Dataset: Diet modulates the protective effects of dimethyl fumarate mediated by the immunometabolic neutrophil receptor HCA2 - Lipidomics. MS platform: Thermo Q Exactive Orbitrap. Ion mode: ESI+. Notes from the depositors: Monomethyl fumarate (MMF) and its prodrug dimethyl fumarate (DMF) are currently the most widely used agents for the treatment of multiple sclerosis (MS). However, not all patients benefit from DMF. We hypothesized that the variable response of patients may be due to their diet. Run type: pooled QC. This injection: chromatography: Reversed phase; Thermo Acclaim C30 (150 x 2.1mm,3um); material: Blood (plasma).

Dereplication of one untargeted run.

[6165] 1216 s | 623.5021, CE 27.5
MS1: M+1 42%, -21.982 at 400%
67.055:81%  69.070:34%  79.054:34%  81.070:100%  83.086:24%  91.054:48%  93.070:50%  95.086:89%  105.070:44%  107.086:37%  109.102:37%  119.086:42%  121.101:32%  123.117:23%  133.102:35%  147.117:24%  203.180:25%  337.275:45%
Composition C41H67O4+; not identified further. Class: Glycerolipids. Estimated probability 0.97.
Peak assignments: 67.055 C5H7+; 69.070 C5H9+; 79.054 C6H7+; 81.070 C6H9+; 83.086 C6H11+; 91.054 C7H7+; 93.070 C7H9+; 95.086 C7H11+; 105.070 C8H9+; 107.086 C8H11+; 109.102 C8H13+; 119.086 C9H11+; 121.101 C9H13+; 123.117 C9H15+; 133.102 C10H13+; 147.117 C11H15+; 203.180 C15H23+; 337.275 C21H37O3+

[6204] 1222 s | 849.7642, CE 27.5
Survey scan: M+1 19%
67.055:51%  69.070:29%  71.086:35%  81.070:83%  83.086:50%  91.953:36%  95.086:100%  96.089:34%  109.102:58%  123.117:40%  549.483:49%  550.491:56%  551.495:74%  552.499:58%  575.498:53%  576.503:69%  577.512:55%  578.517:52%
Composition C52H101N2O6+; not identified further. This ion alone may not settle the call. Estimated probability 0.97.
Peak assignments: 67.055 C5H7+; 69.070 C5H9+; 71.086 C5H11+; 81.070 C6H9+; 83.086 C6H11+; 95.086 C7H11+; 109.102 C8H13+; 123.117 C9H15+; 549.483 C30H65N2O6+; 552.499 C34H66NO4+; 575.498 C32H67N2O6+; 576.503 C36H66NO4+; 578.517 C36H68NO4+

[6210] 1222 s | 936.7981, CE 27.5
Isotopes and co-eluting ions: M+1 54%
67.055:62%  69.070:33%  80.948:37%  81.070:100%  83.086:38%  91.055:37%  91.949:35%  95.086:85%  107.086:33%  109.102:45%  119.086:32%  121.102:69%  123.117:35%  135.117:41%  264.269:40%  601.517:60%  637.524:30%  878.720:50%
Composition C60H106NO6+; not identified further. Estimated probability 1.00.
Peak assignments: 67.055 C5H7+; 69.070 C5H9+; 81.070 C6H9+; 83.086 C6H11+; 91.055 C7H7+; 95.086 C7H11+; 107.086 C8H11+; 109.102 C8H13+; 119.086 C9H11+; 121.102 C9H13+; 123.117 C9H15+; 135.117 C10H15+; 264.269 C18H34N+; 601.517 C39H69O4+; 637.524 C42H69O4+; 878.720 C56H96NO6+ loss of C4H10

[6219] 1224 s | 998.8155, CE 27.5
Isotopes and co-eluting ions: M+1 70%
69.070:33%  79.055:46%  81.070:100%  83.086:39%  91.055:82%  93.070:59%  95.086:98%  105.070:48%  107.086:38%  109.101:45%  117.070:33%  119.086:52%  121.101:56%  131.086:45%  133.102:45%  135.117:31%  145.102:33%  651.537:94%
Ion formula probably C65H108NO6+.
Peak assignments: 69.070 C5H9+; 79.055 C6H7+; 81.070 C6H9+; 83.086 C6H11+; 91.055 C7H7+; 93.070 C7H9+; 95.086 C7H11+; 105.070 C8H9+; 107.086 C8H11+; 109.101 C8H13+; 117.070 C9H9+; 119.086 C9H11+; 121.101 C9H13+; 131.086 C10H11+; 133.102 C10H13+; 135.117 C10H15+; 145.102 C11H13+; 651.537 C43H71O4+

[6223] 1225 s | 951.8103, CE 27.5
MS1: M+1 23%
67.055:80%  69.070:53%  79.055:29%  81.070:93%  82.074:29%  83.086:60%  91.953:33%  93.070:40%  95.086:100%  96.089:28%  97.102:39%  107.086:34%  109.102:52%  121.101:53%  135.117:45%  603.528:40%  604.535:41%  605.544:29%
Composition C60H107N2O6+; not identified further. This ion alone may not settle the call. Estimated probability 0.94.
Peak assignments: 67.055 C5H7+; 69.070 C5H9+; 79.055 C6H7+; 81.070 C6H9+; 83.086 C6H11+; 93.070 C7H9+; 95.086 C7H11+; 97.102 C7H13+; 107.086 C8H11+; 109.102 C8H13+; 121.101 C9H13+; 135.117 C10H15+

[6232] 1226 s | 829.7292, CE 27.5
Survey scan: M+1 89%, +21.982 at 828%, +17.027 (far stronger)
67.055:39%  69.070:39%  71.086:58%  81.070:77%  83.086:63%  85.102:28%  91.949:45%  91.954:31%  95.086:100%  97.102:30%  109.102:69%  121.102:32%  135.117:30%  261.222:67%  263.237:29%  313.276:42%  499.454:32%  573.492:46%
Ion C53H97O6+, likely [M+H]+ of C53H96O6; structure open. Estimated probability 0.92.
Peak assignments: 67.055 C5H7+; 69.070 C5H9+; 71.086 C5H11+; 81.070 C6H9+; 83.086 C6H11+; 85.102 C6H13+; 95.086 C7H11+; 97.102 C7H13+; 109.102 C8H13+; 121.102 C9H13+; 135.117 C10H15+; 261.222 C18H29O+; 263.237 C18H31O+; 313.276 C19H37O3+; 499.454 C34H59O2+; 573.492 C37H65O4+

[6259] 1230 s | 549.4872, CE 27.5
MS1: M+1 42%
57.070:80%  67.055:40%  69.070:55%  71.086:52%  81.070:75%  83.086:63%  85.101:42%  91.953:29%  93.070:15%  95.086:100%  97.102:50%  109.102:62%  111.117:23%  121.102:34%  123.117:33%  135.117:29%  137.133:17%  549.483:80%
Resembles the [M+H-H2O]+ spectrum of DG 34:1 (m/z 577.5190); the precursor differs by -C2H4. Ion formula C35H65O4+.
Peak assignments: 57.070 C4H9+; 67.055 C5H7+; 69.070 C5H9+; 71.086 C5H11+; 81.070 C6H9+; 83.086 C6H11+; 85.101 C6H13+; 93.070 C7H9+; 95.086 C7H11+; 97.102 C7H13+; 109.102 C8H13+; 111.117 C8H15+; 121.102 C9H13+; 123.117 C9H15+; 135.117 C10H15+; 137.133 C10H17+; 549.483 C35H65O4+ precursor

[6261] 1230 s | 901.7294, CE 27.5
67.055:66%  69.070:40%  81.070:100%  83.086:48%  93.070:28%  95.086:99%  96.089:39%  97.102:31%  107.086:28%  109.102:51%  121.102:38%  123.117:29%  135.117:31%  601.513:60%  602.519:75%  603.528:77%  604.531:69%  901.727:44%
Ion formula probably C57H98NaO6+.
Peak assignments: 67.055 C5H7+; 69.070 C5H9+; 81.070 C6H9+; 83.086 C6H11+; 93.070 C7H9+; 95.086 C7H11+; 97.102 C7H13+; 107.086 C8H11+; 109.102 C8H13+; 121.102 C9H13+; 123.117 C9H15+; 135.117 C10H15+; 901.727 C57H98NaO6+ precursor

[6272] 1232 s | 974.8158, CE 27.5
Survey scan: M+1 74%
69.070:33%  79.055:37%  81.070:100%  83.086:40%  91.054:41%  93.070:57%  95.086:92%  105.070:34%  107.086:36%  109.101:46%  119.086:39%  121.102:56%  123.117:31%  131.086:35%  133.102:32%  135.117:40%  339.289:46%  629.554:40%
Ion formula probably C63H108NO6+.
Peak assignments: 69.070 C5H9+; 79.055 C6H7+; 81.070 C6H9+; 83.086 C6H11+; 91.054 C7H7+; 93.070 C7H9+; 95.086 C7H11+; 105.070 C8H9+; 107.086 C8H11+; 109.101 C8H13+; 119.086 C9H11+; 121.102 C9H13+; 123.117 C9H15+; 131.086 C10H11+; 133.102 C10H13+; 135.117 C10H15+; 339.289 C21H39O3+; 629.554 C41H73O4+

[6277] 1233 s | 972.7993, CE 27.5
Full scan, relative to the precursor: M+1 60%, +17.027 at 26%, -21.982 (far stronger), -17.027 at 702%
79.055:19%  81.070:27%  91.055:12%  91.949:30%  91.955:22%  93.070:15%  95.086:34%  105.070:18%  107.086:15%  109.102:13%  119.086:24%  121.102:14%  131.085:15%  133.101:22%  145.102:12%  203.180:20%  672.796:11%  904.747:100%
Composition C63H106NO6+; not identified further. Estimated probability 0.98.
Peak assignments: 79.055 C6H7+; 81.070 C6H9+; 91.055 C7H7+; 93.070 C7H9+; 95.086 C7H11+; 105.070 C8H9+; 107.086 C8H11+; 109.102 C8H13+; 119.086 C9H11+; 121.102 C9H13+; 131.085 C10H11+; 133.101 C10H13+; 145.102 C11H13+; 203.180 C15H23+; 904.747 C58H98NO6+ loss of C5H8

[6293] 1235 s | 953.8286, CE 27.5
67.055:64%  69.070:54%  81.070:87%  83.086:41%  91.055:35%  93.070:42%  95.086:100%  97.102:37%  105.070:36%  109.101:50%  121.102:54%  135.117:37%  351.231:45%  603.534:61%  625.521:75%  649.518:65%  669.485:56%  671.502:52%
Composition C60H109N2O6+; not identified further. This ion alone may not settle the call. Estimated probability 0.96.
Peak assignments: 67.055 C5H7+; 69.070 C5H9+; 81.070 C6H9+; 83.086 C6H11+; 91.055 C7H7+; 93.070 C7H9+; 95.086 C7H11+; 97.102 C7H13+; 105.070 C8H9+; 109.101 C8H13+; 121.102 C9H13+; 135.117 C10H15+; 649.518 C38H69N2O6+; 671.502 C40H67N2O6+

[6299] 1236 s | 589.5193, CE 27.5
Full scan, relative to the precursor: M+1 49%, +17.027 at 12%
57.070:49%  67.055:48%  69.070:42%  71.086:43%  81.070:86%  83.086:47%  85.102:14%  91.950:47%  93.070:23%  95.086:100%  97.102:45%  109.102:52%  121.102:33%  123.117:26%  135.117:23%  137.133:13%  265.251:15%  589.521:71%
Ion C38H69O4+, likely [M+H-H2O]+ of C38H70O5; structure open. Class: Glycerolipids. Estimated probability 0.91.
Peak assignments: 57.070 C4H9+; 67.055 C5H7+; 69.070 C5H9+; 71.086 C5H11+; 81.070 C6H9+; 83.086 C6H11+; 85.102 C6H13+; 93.070 C7H9+; 95.086 C7H11+; 97.102 C7H13+; 109.102 C8H13+; 121.102 C9H13+; 123.117 C9H15+; 135.117 C10H15+; 137.133 C10H17+; 265.251 C18H33O+; 589.521 C38H69O4+ precursor
